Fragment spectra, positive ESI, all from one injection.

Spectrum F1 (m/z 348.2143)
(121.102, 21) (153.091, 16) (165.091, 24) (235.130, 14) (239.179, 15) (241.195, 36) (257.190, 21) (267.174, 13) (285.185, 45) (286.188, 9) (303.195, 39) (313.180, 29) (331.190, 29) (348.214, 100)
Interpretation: The ion is C18H31NNaO4+. This ion alone may not settle the call. RT 9.4 min.
Annotated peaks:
m/z 348.214 C18H31NNaO4+ (precursor)
m/z 331.190 C18H28NaO4+ loss of NH3
m/z 303.195 C17H28NaO3+ loss of CH3NO
m/z 285.185 C17H26NaO2+ loss of CH5NO2
m/z 257.190 C18H25O+ loss of H6NNaO3
m/z 235.130 C12H20NaO3+ loss of C6H11NO
m/z 165.091 C10H13O2+ loss of C8H18NNaO2
m/z 153.091 C9H13O2+ loss of C9H18NNaO2
m/z 121.102 C9H13+

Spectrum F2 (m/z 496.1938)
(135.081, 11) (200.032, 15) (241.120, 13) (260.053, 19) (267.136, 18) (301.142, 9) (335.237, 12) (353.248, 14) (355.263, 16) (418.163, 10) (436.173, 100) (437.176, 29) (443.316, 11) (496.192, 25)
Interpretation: Likely formula C25H31NO8 ([M+Na]+, ion C25H31NNaO8+). RT 9.4 min.
Annotated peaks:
m/z 496.192 C25H31NNaO8+ (precursor)
m/z 436.173 C23H27NNaO6+ loss of C2H4O2
m/z 418.163 C23H25NNaO5+ loss of C2H6O3
m/z 301.142 C16H22NaO4+ loss of C9H9NO4
m/z 267.136 C16H20NaO2+
m/z 260.053 C11H11NNaO5+
m/z 241.120 C14H18NaO2+
m/z 200.032 C9H7NNaO3+
m/z 135.081 C9H11O+

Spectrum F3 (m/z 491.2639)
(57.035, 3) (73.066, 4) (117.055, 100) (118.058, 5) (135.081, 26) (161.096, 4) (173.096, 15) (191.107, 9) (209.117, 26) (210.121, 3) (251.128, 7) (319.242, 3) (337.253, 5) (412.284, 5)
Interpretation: Likely formula C27H38O8 ([M+H]+, ion C27H39O8+). Class: Benzene and substituted derivatives. RT 9.4 min.
Annotated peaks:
m/z 337.253 C24H33O+ loss of C3H6O7
m/z 251.128 C14H19O4+
m/z 209.117 C12H17O3+
m/z 191.107 C12H15O2+
m/z 173.096 C12H13O+
m/z 161.096 C11H13O+
m/z 135.081 C9H11O+
m/z 117.055 C5H9O3+

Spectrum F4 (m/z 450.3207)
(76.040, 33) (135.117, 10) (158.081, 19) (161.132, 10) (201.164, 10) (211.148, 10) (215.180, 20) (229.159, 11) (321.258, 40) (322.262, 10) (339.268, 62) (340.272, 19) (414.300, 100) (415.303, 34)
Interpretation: The ion is C26H44NO5+. Class: Steroids and steroid derivatives. Possibly formed in the source. RT 9.5 min.
Annotated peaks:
m/z 414.300 C26H40NO3+ loss of 2 H2O
m/z 339.268 C24H35O+ loss of C2H9NO4
m/z 321.258 C24H33+ loss of C2H11NO5
m/z 229.159 C16H21O+
m/z 215.180 C16H23+
m/z 211.148 C16H19+
m/z 201.164 C15H21+
m/z 161.132 C12H17+
m/z 158.081 C7H12NO3+
m/z 135.117 C10H15+
m/z 76.040 C2H6NO2+

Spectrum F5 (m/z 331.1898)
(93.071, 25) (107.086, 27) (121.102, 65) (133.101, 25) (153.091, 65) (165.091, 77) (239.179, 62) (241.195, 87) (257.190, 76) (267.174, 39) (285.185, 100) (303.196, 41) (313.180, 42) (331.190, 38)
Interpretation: Formula only (level 4): ion C20H27O4+; adduct uncertain. RT 9.4 min.
Annotated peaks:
m/z 331.190 C20H27O4+ (precursor)
m/z 313.180 C20H25O3+ loss of H2O
m/z 303.196 C19H27O3+ loss of CO
m/z 285.185 C19H25O2+ loss of CH2O2
m/z 267.174 C19H23O+ loss of CH2O2 + H2O
m/z 257.190 C18H25O+ loss of C2H2O3
m/z 241.195 C18H25+ loss of C2H2O4
m/z 239.179 C18H23+ loss of C2H4O4
m/z 165.091 C10H13O2+ loss of C10H14O2
m/z 153.091 C9H13O2+ loss of C11H14O2
m/z 133.101 C10H13+ loss of C10H14O4
m/z 121.102 C9H13+
m/z 107.086 C8H11+
m/z 93.071 C7H9+

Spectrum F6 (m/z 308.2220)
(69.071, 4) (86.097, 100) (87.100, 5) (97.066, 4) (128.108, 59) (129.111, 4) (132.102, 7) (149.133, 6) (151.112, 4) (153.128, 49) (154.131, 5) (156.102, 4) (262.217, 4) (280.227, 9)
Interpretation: The ion is C18H30NO3+. Class: Carboxylic acids and derivatives. RT 9.4 min.
Annotated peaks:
m/z 280.227 C17H30NO2+ loss of CO
m/z 262.217 C17H28NO+ loss of CH2O2
m/z 156.102 C8H14NO2+ loss of C10H16O
m/z 153.128 C10H17O+ loss of C8H13NO2
m/z 149.133 C11H17+ loss of C7H13NO3
m/z 132.102 C6H14NO2+ loss of C12H16O
m/z 128.108 C7H14NO+ loss of C11H16O2
m/z 86.097 C5H12N+

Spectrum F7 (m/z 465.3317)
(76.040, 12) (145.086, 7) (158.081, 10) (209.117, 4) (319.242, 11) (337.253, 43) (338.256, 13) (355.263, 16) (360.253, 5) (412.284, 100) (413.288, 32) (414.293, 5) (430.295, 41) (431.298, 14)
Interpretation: Likely formula C26H41NO5 ([M+NH4]+, ion C26H45N2O5+). Class: Steroids and steroid derivatives. RT 9.5 min.
Possible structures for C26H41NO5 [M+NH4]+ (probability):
0.12 CC(CCC(=O)NCC(=O)O)C1CCC2C3CCC4CC(=O)CCC4(C)C3CC(O)C12C (in silico)
0.88 something else
Annotated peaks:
m/z 430.295 C26H40NO4+ loss of H2O + NH3
m/z 412.284 C26H38NO3+ loss of 2 H2O + NH3
m/z 360.253 C22H34NO3+ loss of C4H11NO2
m/z 355.263 C24H35O2+ loss of C2H10N2O3
m/z 337.253 C24H33O+ loss of C2H12N2O4
m/z 319.242 C24H31+ loss of C2H14N2O5
m/z 209.117 C12H17O3+
m/z 158.081 C7H12NO3+
m/z 145.086 C7H13O3+
m/z 76.040 C2H6NO2+

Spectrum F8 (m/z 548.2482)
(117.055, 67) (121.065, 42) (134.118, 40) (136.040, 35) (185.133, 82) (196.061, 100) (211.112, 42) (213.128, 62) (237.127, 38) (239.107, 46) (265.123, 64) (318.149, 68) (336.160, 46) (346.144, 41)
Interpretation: Likely formula C28H37NO10 ([M+H]+, ion C28H38NO10+). RT 9.4 min.
Annotated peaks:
m/z 336.160 C21H22NO3+
m/z 265.123 C18H17O2+
m/z 239.107 C16H15O2+
m/z 237.127 C17H17O+
m/z 213.128 C15H17O+
m/z 211.112 C15H15O+
m/z 196.061 C9H10NO4+
m/z 185.133 C14H17+
m/z 136.040 C7H6NO2+
m/z 134.118 C6H16NO2+
m/z 121.065 C8H9O+
m/z 117.055 C5H9O3+

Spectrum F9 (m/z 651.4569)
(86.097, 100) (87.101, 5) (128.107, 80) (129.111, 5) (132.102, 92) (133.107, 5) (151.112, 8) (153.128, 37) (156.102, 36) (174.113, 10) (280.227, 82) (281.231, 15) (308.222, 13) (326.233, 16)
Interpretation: The ion is C36H63N2O8+. Class: Carboxylic acids and derivatives. RT 9.4 min.
Possible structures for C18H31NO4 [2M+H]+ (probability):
0.26 N-<9,10-dihydrojasmonoyl>-(S)-isoleucine, CCCCCC1C(=O)CCC1CC(=O)NC(C(=O)O)C(C)CC
0.74 something else
Annotated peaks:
m/z 326.233 C18H32NO4+
m/z 308.222 C18H30NO3+
m/z 280.227 C17H30NO2+
m/z 174.113 C8H16NO3+
m/z 156.102 C8H14NO2+
m/z 153.128 C10H17O+
m/z 151.112 C10H15O+
m/z 132.102 C6H14NO2+
m/z 128.107 C7H14NO+
m/z 86.097 C5H12N+

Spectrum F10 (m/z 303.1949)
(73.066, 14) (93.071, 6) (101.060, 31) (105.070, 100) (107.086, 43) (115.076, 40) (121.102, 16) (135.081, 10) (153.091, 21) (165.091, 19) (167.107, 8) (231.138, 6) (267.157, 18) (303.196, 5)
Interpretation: The ion is C19H27O3+. RT 9.4 min.
Annotated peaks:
m/z 303.196 C19H27O3+ (precursor)
m/z 231.138 C15H19O2+ loss of C4H8O
m/z 167.107 C10H15O2+ loss of C9H12O
m/z 165.091 C10H13O2+ loss of C9H14O
m/z 153.091 C9H13O2+ loss of C10H14O
m/z 135.081 C9H11O+ loss of C10H16O2
m/z 121.102 C9H13+ loss of C10H14O3
m/z 115.076 C6H11O2+ loss of C13H16O
m/z 107.086 C8H11+ loss of C11H16O3
m/z 105.070 C8H9+ loss of C11H18O3
m/z 101.060 C5H9O2+
m/z 93.071 C7H9+
m/z 73.066 C4H9O+

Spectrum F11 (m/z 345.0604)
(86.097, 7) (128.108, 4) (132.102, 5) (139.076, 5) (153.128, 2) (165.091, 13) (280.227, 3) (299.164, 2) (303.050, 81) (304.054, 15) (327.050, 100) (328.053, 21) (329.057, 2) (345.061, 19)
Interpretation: Likely formula C17H12O8 ([M+H]+, ion C17H13O8+). RT 9.4 min.
Annotated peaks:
m/z 345.061 C17H13O8+ (precursor)
m/z 327.050 C17H11O7+ loss of H2O
m/z 303.050 C15H11O7+ loss of C2H2O

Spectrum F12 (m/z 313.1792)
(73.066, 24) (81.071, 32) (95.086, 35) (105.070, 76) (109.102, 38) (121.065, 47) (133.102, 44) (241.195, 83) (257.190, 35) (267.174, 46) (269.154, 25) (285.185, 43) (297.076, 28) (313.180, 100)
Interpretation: The ion is C20H25O3+. RT 9.4 min.
Annotated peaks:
m/z 313.180 C20H25O3+ (precursor)
m/z 285.185 C19H25O2+ loss of CO
m/z 269.154 C18H21O2+ loss of C2H4O
m/z 241.195 C18H25+ loss of C2O3
m/z 133.102 C10H13+ loss of C10H12O3
m/z 121.065 C8H9O+ loss of C12H16O2
m/z 109.102 C8H13+
m/z 105.070 C8H9+
m/z 95.086 C7H11+
m/z 81.071 C6H9+
m/z 73.066 C4H9O+

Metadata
Sample origin: Fusarium fujikuroi
Mass spectrometer: Q Exactive
Treatment: conditioned medium of R. solanacearum ΔrmyA mutant (no ralsolamycin)
Material: culture extract
Medium: low-nitrogen ICI medium (6 mM NH4NO3)
Title: Fusarium
Repository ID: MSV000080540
